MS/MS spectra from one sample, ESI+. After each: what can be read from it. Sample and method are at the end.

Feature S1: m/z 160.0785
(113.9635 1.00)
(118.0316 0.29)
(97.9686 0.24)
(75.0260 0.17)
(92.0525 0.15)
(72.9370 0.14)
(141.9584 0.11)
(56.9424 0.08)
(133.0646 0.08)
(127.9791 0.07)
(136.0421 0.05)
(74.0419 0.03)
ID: No confident match or formula. Retention 186 s.

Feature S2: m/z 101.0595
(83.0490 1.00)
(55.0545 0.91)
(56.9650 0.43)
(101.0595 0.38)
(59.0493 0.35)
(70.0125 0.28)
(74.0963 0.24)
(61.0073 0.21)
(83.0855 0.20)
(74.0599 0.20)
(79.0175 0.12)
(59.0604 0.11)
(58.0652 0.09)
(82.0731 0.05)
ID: Composition C5H9O2+; not identified further. Possibly formed in the source. Confidence 1.00. Retention 186 s.
Peaks: m/z 55.0545 C4H7+ loss of CH2O2 | m/z 59.0493 C3H7O+ loss of C2H2O | m/z 83.0490 C5H7O+ loss of H2O | m/z 101.0595 C5H9O2+ (precursor)

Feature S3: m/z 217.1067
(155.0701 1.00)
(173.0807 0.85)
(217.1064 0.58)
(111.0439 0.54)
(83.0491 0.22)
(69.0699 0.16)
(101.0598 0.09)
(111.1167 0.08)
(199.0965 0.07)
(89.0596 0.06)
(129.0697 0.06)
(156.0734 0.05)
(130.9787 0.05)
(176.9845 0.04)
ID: Composition C10H17O5+; not identified further. Confidence 0.99. Retention 187 s.
Peaks: m/z 69.0699 C5H9+ | m/z 83.0491 C5H7O+ | m/z 89.0596 C4H9O2+ | m/z 101.0598 C5H9O2+ | m/z 111.0439 C6H7O2+ | m/z 111.1167 C8H15+ | m/z 155.0701 C8H11O3+ loss of C2H6O2 | m/z 173.0807 C8H13O4+ loss of C2H4O | m/z 199.0965 C10H15O4+ loss of H2O | m/z 217.1064 C10H17O5+ (precursor)

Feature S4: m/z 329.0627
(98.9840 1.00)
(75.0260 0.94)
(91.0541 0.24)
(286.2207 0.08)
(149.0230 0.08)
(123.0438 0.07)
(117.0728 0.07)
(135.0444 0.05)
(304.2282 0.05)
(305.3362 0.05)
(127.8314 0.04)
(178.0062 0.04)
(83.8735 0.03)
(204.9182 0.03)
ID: Composition C15H14NaO7+; not identified further. Another ion of the same compound would help confirm this. Confidence 0.96. Retention 188 s.
Peaks: m/z 91.0541 C7H7+ | m/z 123.0438 C7H7O2+ | m/z 135.0444 C8H7O2+ | m/z 149.0230 C8H5O3+

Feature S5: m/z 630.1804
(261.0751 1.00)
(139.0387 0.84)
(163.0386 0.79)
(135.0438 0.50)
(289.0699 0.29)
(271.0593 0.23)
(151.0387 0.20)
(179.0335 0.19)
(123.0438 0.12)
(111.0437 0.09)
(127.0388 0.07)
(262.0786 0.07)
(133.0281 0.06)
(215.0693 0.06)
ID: Likely formula C30H28O14 ([M+NH4]+, ion C30H32NO14+). Confidence 0.93. Retention 188 s.
Peaks: m/z 111.0437 C6H7O2+ | m/z 123.0438 C7H7O2+ | m/z 127.0388 C6H7O3+ | m/z 133.0281 C8H5O2+ | m/z 135.0438 C8H7O2+ | m/z 139.0387 C7H7O3+ | m/z 151.0387 C8H7O3+ | m/z 163.0386 C9H7O3+ | m/z 179.0335 C9H7O4+ | m/z 215.0693 C13H11O3+ | m/z 261.0751 C14H13O5+ | m/z 271.0593 C15H11O5+ | m/z 289.0699 C15H13O6+

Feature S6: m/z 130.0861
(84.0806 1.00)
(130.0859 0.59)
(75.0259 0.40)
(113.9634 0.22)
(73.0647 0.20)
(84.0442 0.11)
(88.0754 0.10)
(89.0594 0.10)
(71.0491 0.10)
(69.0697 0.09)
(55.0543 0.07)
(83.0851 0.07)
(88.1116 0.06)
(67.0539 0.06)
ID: Likely formula C6H11NO2 ([M+H]+, ion C6H12NO2+). Confidence 0.98. Retention 190 s.
Peaks: m/z 55.0543 C4H7+ loss of C2H5NO2 | m/z 67.0539 C5H7+ loss of CH5NO2 | m/z 69.0697 C5H9+ loss of CH3NO2 | m/z 71.0491 C4H7O+ loss of C2H5NO | m/z 73.0647 C4H9O+ loss of C2H3NO | m/z 84.0442 C4H6NO+ loss of C2H6O | m/z 84.0806 C5H10N+ loss of CH2O2 | m/z 88.0754 C4H10NO+ loss of C2H2O | m/z 89.0594 C4H9O2+ loss of C2H3N | m/z 130.0859 C6H12NO2+ (precursor)

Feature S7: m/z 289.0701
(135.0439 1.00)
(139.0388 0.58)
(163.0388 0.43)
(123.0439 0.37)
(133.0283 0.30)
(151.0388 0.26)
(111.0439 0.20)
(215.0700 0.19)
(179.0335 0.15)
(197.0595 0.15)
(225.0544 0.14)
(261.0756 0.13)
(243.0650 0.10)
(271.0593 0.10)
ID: Likely formula C15H12O6 ([M+H]+, ion C15H13O6+). Confidence 0.98. Retention 193 s.
Ranked candidates for C15H12O6 [M+H]+: O=C1c2cc(O)c(O)cc2OCC1c1ccc(O)c(O)c1 (in silico), p=6% | O=C1c2ccc(O)cc2OCC1c1cc(O)c(O)c(O)c1, p=5% | O=C1c2cc(O)cc(O)c2OCC1c1ccc(O)c(O)c1, p=3% | not listed, p=86%
Peaks: m/z 111.0439 C6H7O2+ | m/z 123.0439 C7H7O2+ | m/z 133.0283 C8H5O2+ | m/z 135.0439 C8H7O2+ | m/z 139.0388 C7H7O3+ | m/z 151.0388 C8H7O3+ | m/z 163.0388 C9H7O3+ | m/z 179.0335 C9H7O4+ | m/z 197.0595 C13H9O2+ loss of C2H4O4 | m/z 215.0700 C13H11O3+ loss of C2H2O3 | m/z 225.0544 C14H9O3+ loss of CH2O2 + H2O | m/z 243.0650 C14H11O4+ loss of CH2O2 | m/z 261.0756 C14H13O5+ loss of CO | m/z 271.0593 C15H11O5+ loss of H2O

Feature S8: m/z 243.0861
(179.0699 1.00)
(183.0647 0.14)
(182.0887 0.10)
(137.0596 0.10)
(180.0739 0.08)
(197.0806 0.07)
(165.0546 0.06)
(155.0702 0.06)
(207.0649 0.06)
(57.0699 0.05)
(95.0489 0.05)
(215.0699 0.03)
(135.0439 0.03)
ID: Likely formula C11H14O6 ([M+H]+, ion C11H15O6+). Confidence 0.97. Retention 193 s.
Peaks: m/z 57.0699 C4H9+ | m/z 95.0489 C6H7O+ | m/z 137.0596 C8H9O2+ | m/z 155.0702 C8H11O3+ loss of C3H4O3 | m/z 165.0546 C9H9O3+ loss of C2H6O3 | m/z 179.0699 C10H11O3+ loss of CH2O2 + H2O | m/z 183.0647 C9H11O4+ loss of C2H4O2 | m/z 197.0806 C10H13O4+ loss of CH2O2 | m/z 207.0649 C11H11O4+ loss of 2 H2O

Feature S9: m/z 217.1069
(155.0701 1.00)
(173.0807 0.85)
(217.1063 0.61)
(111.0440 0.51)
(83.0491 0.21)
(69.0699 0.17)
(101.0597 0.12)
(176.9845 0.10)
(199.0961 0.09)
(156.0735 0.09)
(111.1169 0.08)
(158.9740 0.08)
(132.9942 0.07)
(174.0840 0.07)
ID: Composition C10H17O5+; not identified further. Confidence 0.99. Retention 197 s.
Peaks: m/z 69.0699 C5H9+ | m/z 83.0491 C5H7O+ | m/z 101.0597 C5H9O2+ | m/z 111.0440 C6H7O2+ | m/z 111.1169 C8H15+ | m/z 155.0701 C8H11O3+ loss of C2H6O2 | m/z 173.0807 C8H13O4+ loss of C2H4O | m/z 199.0961 C10H15O4+ loss of H2O | m/z 217.1063 C10H17O5+ (precursor)

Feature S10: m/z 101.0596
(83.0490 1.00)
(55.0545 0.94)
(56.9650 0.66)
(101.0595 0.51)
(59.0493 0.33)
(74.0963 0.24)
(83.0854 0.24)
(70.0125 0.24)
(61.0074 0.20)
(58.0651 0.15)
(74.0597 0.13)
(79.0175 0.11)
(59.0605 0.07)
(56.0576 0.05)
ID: Composition C5H9O2+; not identified further. Possibly formed in the source. Confidence 1.00. Retention 197 s.
Peaks: m/z 55.0545 C4H7+ loss of CH2O2 | m/z 59.0493 C3H7O+ loss of C2H2O | m/z 83.0490 C5H7O+ loss of H2O | m/z 101.0595 C5H9O2+ (precursor)

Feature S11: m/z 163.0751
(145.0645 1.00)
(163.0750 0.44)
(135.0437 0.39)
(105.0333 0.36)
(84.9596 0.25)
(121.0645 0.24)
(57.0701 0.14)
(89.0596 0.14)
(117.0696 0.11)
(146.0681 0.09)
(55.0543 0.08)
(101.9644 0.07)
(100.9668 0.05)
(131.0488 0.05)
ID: Composition C10H11O2+; not identified further. Confidence 1.00. Retention 199 s.
Peaks: m/z 55.0543 C4H7+ | m/z 105.0333 C7H5O+ loss of C3H6O | m/z 117.0696 C9H9+ loss of CH2O2 | m/z 121.0645 C8H9O+ loss of C2H2O | m/z 131.0488 C9H7O+ loss of CH4O | m/z 135.0437 C8H7O2+ loss of C2H4 | m/z 145.0645 C10H9O+ loss of H2O | m/z 163.0750 C10H11O2+ (precursor)

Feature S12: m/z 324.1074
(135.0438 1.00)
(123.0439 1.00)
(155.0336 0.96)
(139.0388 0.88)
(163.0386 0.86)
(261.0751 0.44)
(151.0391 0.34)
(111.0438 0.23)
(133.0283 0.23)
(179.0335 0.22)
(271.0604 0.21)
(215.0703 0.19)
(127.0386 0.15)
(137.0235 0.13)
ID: Likely formula C15H14O7 ([M+NH4]+, ion C15H18NO7+). Confidence 0.98. Retention 199 s.
Peaks: m/z 111.0438 C6H7O2+ | m/z 123.0439 C7H7O2+ | m/z 127.0386 C6H7O3+ | m/z 133.0283 C8H5O2+ | m/z 135.0438 C8H7O2+ | m/z 137.0235 C7H5O3+ | m/z 139.0388 C7H7O3+ | m/z 151.0391 C8H7O3+ | m/z 155.0336 C7H7O4+ | m/z 163.0386 C9H7O3+ | m/z 179.0335 C9H7O4+ | m/z 215.0703 C13H11O3+ | m/z 261.0751 C14H13O5+ loss of CH5NO2 | m/z 271.0604 C15H11O5+ loss of 2 H2O + NH3

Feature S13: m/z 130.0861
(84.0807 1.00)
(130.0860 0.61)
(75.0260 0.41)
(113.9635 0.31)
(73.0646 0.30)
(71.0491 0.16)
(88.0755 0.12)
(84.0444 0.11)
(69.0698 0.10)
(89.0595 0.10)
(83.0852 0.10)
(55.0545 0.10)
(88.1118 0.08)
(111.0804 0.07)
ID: Likely formula C6H11NO2 ([M+H]+, ion C6H12NO2+). Confidence 0.98. Retention 200 s.
Peaks: m/z 55.0545 C4H7+ loss of C2H5NO2 | m/z 69.0698 C5H9+ loss of CH3NO2 | m/z 71.0491 C4H7O+ loss of C2H5NO | m/z 73.0646 C4H9O+ loss of C2H3NO | m/z 84.0444 C4H6NO+ loss of C2H6O | m/z 84.0807 C5H10N+ loss of CH2O2 | m/z 88.0755 C4H10NO+ loss of C2H2O | m/z 89.0595 C4H9O2+ loss of C2H3N | m/z 130.0860 C6H12NO2+ (precursor)

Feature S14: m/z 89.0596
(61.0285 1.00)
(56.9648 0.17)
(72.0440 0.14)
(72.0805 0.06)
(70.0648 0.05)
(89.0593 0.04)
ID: Composition C4H9O2+; not identified further. Possibly formed in the source. Confidence 0.98. Retention 203 s.
Peaks: m/z 61.0285 C2H5O2+ loss of C2H4 | m/z 89.0593 C4H9O2+ (precursor)

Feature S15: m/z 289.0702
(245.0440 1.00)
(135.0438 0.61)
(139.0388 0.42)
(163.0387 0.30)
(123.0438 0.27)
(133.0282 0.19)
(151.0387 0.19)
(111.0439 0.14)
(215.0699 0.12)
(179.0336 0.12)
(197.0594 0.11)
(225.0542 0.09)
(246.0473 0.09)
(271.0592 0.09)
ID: Likely formula C15H12O6 ([M+H]+, ion C15H13O6+). Confidence 0.95. Retention 204 s.
Ranked candidates for C15H12O6 [M+H]+: O=C1c2cc(O)c(O)cc2OCC1c1ccc(O)c(O)c1 (in silico), p=6% | O=C1c2ccc(O)cc2OCC1c1cc(O)c(O)c(O)c1, p=5% | O=C1c2cc(O)cc(O)c2OCC1c1ccc(O)c(O)c1, p=3% | not listed, p=86%
Peaks: m/z 111.0439 C6H7O2+ | m/z 123.0438 C7H7O2+ | m/z 133.0282 C8H5O2+ | m/z 135.0438 C8H7O2+ | m/z 139.0388 C7H7O3+ | m/z 151.0387 C8H7O3+ | m/z 163.0387 C9H7O3+ | m/z 179.0336 C9H7O4+ | m/z 197.0594 C13H9O2+ loss of C2H4O4 | m/z 215.0699 C13H11O3+ loss of C2H2O3 | m/z 225.0542 C14H9O3+ loss of CH2O2 + H2O | m/z 245.0440 C13H9O5+ loss of C2H4O | m/z 271.0592 C15H11O5+ loss of H2O

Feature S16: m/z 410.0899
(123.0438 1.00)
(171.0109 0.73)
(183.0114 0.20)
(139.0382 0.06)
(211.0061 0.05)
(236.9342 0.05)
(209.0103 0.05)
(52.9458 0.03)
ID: Best ion formula, uncertain: C18H20NO8S+. Class: Flavonoids. Confidence 0.72. Retention 206 s.
Peaks: m/z 123.0438 C7H7O2+ | m/z 139.0382 C7H7O3+ | m/z 171.0109 C7H7O3S+ | m/z 183.0114 C8H7O3S+ | m/z 211.0061 C9H7O4S+

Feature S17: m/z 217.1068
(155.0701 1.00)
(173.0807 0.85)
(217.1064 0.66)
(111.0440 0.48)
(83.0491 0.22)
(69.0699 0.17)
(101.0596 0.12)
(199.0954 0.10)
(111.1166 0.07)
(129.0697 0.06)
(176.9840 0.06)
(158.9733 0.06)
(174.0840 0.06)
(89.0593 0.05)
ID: Composition C10H17O5+; not identified further. Confidence 0.99. Retention 207 s.
Peaks: m/z 69.0699 C5H9+ | m/z 83.0491 C5H7O+ | m/z 89.0593 C4H9O2+ | m/z 101.0596 C5H9O2+ | m/z 111.0440 C6H7O2+ | m/z 111.1166 C8H15+ | m/z 155.0701 C8H11O3+ loss of C2H6O2 | m/z 173.0807 C8H13O4+ loss of C2H4O | m/z 199.0954 C10H15O4+ loss of H2O | m/z 217.1064 C10H17O5+ (precursor)

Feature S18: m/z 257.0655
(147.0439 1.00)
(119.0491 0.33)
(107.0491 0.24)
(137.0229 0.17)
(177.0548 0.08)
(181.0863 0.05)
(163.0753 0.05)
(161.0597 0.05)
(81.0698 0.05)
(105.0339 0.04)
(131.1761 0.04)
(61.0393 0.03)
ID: Composition C11H13O7+; not identified further. Confidence 1.00. Retention 208 s.
Peaks: m/z 81.0698 C6H9+ | m/z 105.0339 C7H5O+ | m/z 107.0491 C7H7O+ | m/z 119.0491 C8H7O+ | m/z 137.0229 C7H5O3+ | m/z 147.0439 C9H7O2+ | m/z 161.0597 C10H9O2+ loss of CH4O5 | m/z 177.0548 C10H9O3+ loss of CH4O4

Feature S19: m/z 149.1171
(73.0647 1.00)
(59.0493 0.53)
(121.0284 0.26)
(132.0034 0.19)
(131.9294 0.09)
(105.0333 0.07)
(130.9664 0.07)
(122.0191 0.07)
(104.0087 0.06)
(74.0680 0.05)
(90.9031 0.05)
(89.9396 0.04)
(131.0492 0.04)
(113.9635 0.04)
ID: Likely formula C7H16O3 ([M+H]+, ion C7H17O3+). Class: Organooxygen compounds. Confidence 0.97. Retention 209 s.
Peaks: m/z 59.0493 C3H7O+ loss of C4H10O2 | m/z 73.0647 C4H9O+ loss of C3H8O2

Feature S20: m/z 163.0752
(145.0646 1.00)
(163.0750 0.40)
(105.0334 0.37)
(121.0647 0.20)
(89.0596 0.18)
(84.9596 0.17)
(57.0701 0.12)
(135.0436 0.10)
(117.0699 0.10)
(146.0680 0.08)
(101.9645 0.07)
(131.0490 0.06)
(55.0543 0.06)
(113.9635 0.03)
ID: Composition C10H11O2+; not identified further. Confidence 1.00. Retention 209 s.
Peaks: m/z 55.0543 C4H7+ | m/z 105.0334 C7H5O+ loss of C3H6O | m/z 117.0699 C9H9+ loss of CH2O2 | m/z 121.0647 C8H9O+ loss of C2H2O | m/z 131.0490 C9H7O+ loss of CH4O | m/z 135.0436 C8H7O2+ loss of C2H4 | m/z 145.0646 C10H9O+ loss of H2O | m/z 163.0750 C10H11O2+ (precursor)

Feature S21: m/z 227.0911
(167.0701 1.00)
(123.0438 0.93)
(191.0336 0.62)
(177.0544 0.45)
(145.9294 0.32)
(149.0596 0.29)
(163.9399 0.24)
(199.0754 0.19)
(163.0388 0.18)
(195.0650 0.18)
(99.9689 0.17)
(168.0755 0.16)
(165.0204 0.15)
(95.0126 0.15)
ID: Likely formula C11H14O5 ([M+H]+, ion C11H15O5+). Confidence 0.94. Retention 210 s.
Peaks: m/z 95.0126 C5H3O2+ | m/z 123.0438 C7H7O2+ | m/z 149.0596 C9H9O2+ loss of C2H6O3 | m/z 163.0388 C9H7O3+ loss of C2H8O2 | m/z 167.0701 C9H11O3+ loss of C2H4O2 | m/z 177.0544 C10H9O3+ loss of CH6O2 | m/z 195.0650 C10H11O4+ loss of CH4O

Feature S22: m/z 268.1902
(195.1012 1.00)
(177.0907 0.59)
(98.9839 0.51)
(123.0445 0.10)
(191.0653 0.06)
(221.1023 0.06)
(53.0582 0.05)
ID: Composition C15H26NO3+; not identified further. Confidence 0.99. Retention 210 s.
Peaks: m/z 123.0445 C7H7O2+ | m/z 195.1012 C11H15O3+ loss of C4H11N

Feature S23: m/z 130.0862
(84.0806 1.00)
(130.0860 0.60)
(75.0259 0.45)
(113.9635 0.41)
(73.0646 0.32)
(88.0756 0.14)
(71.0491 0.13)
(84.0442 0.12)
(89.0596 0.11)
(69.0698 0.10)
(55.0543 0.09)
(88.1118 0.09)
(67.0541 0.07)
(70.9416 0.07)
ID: Likely formula C6H11NO2 ([M+H]+, ion C6H12NO2+). Confidence 0.98. Retention 212 s.
Peaks: m/z 55.0543 C4H7+ loss of C2H5NO2 | m/z 67.0541 C5H7+ loss of CH5NO2 | m/z 69.0698 C5H9+ loss of CH3NO2 | m/z 71.0491 C4H7O+ loss of C2H5NO | m/z 73.0646 C4H9O+ loss of C2H3NO | m/z 84.0442 C4H6NO+ loss of C2H6O | m/z 84.0806 C5H10N+ loss of CH2O2 | m/z 88.0756 C4H10NO+ loss of C2H2O | m/z 89.0596 C4H9O2+ loss of C2H3N | m/z 130.0860 C6H12NO2+ (precursor)

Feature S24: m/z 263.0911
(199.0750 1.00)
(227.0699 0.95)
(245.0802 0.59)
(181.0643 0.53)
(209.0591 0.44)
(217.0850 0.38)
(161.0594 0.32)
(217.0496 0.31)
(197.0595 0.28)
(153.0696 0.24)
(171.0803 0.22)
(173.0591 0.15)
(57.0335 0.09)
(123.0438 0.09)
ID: Composition C14H15O5+; not identified further. Confidence 1.00. Retention 213 s.
Peaks: m/z 57.0335 C3H5O+ | m/z 123.0438 C7H7O2+ | m/z 153.0696 C12H9+ | m/z 161.0594 C10H9O2+ | m/z 171.0803 C12H11O+ loss of C2H4O4 | m/z 173.0591 C11H9O2+ loss of C3H6O3 | m/z 181.0643 C13H9O+ loss of CH6O4 | m/z 197.0595 C13H9O2+ loss of CH6O3 | m/z 199.0750 C13H11O2+ loss of CH2O2 + H2O | m/z 209.0591 C14H9O2+ loss of 3 H2O | m/z 217.0496 C12H9O4+ loss of C2H6O | m/z 217.0850 C13H13O3+ loss of CH2O2 | m/z 227.0699 C14H11O3+ loss of 2 H2O | m/z 245.0802 C14H13O4+ loss of H2O

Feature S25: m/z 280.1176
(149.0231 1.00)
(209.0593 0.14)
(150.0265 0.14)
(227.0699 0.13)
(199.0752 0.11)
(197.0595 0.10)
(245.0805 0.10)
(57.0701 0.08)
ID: Composition C14H18NO5+; not identified further. Confidence 0.99. Retention 213 s.
Peaks: m/z 57.0701 C4H9+ | m/z 149.0231 C8H5O3+ | m/z 197.0595 C13H9O2+ loss of CH9NO3 | m/z 199.0752 C13H11O2+ loss of CH7NO3 | m/z 209.0593 C14H9O2+ loss of H9NO3 | m/z 227.0699 C14H11O3+ loss of 2 H2O + NH3 | m/z 245.0805 C14H13O4+ loss of H2O + NH3

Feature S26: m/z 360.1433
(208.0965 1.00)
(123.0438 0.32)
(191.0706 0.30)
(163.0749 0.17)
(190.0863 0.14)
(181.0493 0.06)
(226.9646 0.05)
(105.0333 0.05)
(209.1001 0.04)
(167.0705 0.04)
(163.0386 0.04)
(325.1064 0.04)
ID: Composition C19H22NO6+; not identified further. Class: Flavonoids. Confidence 0.99. Retention 214 s.
Peaks: m/z 105.0333 C7H5O+ | m/z 123.0438 C7H7O2+ | m/z 163.0749 C10H11O2+ | m/z 167.0705 C9H11O3+ | m/z 181.0493 C9H9O4+ | m/z 190.0863 C11H12NO2+ | m/z 191.0706 C11H11O3+ | m/z 208.0965 C11H14NO3+

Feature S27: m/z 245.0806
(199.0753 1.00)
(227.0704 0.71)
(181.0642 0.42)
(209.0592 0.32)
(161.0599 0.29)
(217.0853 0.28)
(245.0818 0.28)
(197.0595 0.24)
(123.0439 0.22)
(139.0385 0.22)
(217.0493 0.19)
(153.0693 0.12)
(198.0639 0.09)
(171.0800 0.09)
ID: Composition C14H13O4+; not identified further. Possibly formed in the source. Confidence 1.00. Possibly an in-source product of S24. Retention 215 s.
Peaks: m/z 123.0439 C7H7O2+ | m/z 139.0385 C7H7O3+ | m/z 153.0693 C12H9+ loss of C2H4O4 | m/z 161.0599 C10H9O2+ loss of C4H4O2 | m/z 171.0800 C12H11O+ loss of C2H2O3 | m/z 181.0642 C13H9O+ loss of CH2O2 + H2O | m/z 197.0595 C13H9O2+ loss of CH4O2 | m/z 199.0753 C13H11O2+ loss of CH2O2 | m/z 209.0592 C14H9O2+ loss of 2 H2O | m/z 217.0493 C12H9O4+ loss of C2H4 | m/z 217.0853 C13H13O3+ loss of CO | m/z 227.0704 C14H11O3+ loss of H2O | m/z 245.0818 C14H13O4+ (precursor)

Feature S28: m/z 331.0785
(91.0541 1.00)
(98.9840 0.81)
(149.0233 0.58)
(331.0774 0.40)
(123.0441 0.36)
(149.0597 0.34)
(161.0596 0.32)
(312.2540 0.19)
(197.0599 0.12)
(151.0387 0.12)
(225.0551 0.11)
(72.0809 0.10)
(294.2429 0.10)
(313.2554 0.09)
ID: Composition C15H16NaO7+; not identified further. Another ion of the same compound would help confirm this. Confidence 0.92. Retention 217 s.
Peaks: m/z 91.0541 C7H7+ | m/z 123.0441 C7H7O2+ | m/z 149.0233 C8H5O3+ | m/z 149.0597 C9H9O2+ | m/z 151.0387 C8H7O3+ | m/z 161.0596 C10H9O2+ | m/z 197.0599 C13H9O2+ | m/z 225.0551 C14H9O3+ | m/z 331.0774 C15H16NaO7+ (precursor)

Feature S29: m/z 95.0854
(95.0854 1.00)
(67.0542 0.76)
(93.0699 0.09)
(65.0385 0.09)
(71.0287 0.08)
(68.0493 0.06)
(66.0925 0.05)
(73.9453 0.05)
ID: Composition C7H11+; not identified further. Confidence 0.90. Retention 217 s.
Peaks: m/z 65.0385 C5H5+ loss of C2H6 | m/z 67.0542 C5H7+ loss of C2H4 | m/z 95.0854 C7H11+ (precursor)

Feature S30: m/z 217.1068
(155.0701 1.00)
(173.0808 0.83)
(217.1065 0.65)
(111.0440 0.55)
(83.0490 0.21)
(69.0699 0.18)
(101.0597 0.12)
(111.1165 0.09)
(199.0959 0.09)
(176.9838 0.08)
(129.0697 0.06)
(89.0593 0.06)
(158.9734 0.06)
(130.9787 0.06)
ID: Composition C10H17O5+; not identified further. Confidence 0.99. Retention 218 s.
Peaks: m/z 69.0699 C5H9+ | m/z 83.0490 C5H7O+ | m/z 89.0593 C4H9O2+ | m/z 101.0597 C5H9O2+ | m/z 111.0440 C6H7O2+ | m/z 111.1165 C8H15+ | m/z 155.0701 C8H11O3+ loss of C2H6O2 | m/z 173.0808 C8H13O4+ loss of C2H4O | m/z 199.0959 C10H15O4+ loss of H2O | m/z 217.1065 C10H17O5+ (precursor)

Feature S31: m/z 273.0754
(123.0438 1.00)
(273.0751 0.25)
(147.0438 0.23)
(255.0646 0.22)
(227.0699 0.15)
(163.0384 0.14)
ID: Likely formula C15H12O5 ([M+H]+, ion C15H13O5+). Confidence 0.86. Retention 218 s.
Peaks: m/z 123.0438 C7H7O2+ | m/z 147.0438 C9H7O2+ | m/z 163.0384 C9H7O3+ | m/z 227.0699 C14H11O3+ loss of CH2O2 | m/z 255.0646 C15H11O4+ loss of H2O | m/z 273.0751 C15H13O5+ (precursor)

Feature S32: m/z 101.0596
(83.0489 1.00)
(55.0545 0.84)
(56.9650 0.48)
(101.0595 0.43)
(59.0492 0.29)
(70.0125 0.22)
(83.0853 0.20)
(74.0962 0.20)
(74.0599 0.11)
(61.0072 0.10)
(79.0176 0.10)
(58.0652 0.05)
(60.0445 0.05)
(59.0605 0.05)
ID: Composition C5H9O2+; not identified further. Possibly formed in the source. Confidence 1.00. Retention 219 s.
Peaks: m/z 55.0545 C4H7+ loss of CH2O2 | m/z 59.0492 C3H7O+ loss of C2H2O | m/z 83.0489 C5H7O+ loss of H2O | m/z 101.0595 C5H9O2+ (precursor)

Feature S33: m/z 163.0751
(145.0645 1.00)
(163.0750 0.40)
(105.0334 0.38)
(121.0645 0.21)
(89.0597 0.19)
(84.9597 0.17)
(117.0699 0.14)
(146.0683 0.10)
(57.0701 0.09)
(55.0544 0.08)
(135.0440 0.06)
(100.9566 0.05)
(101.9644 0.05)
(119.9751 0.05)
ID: Composition C10H11O2+; not identified further. Confidence 1.00. Retention 220 s.
Peaks: m/z 55.0544 C4H7+ | m/z 105.0334 C7H5O+ loss of C3H6O | m/z 117.0699 C9H9+ loss of CH2O2 | m/z 121.0645 C8H9O+ loss of C2H2O | m/z 135.0440 C8H7O2+ loss of C2H4 | m/z 145.0645 C10H9O+ loss of H2O | m/z 163.0750 C10H11O2+ (precursor)

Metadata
The study covers: Aspergillaceae sp., Meruliaceae sp.
MS platform: Q Exactive Plus
Preparation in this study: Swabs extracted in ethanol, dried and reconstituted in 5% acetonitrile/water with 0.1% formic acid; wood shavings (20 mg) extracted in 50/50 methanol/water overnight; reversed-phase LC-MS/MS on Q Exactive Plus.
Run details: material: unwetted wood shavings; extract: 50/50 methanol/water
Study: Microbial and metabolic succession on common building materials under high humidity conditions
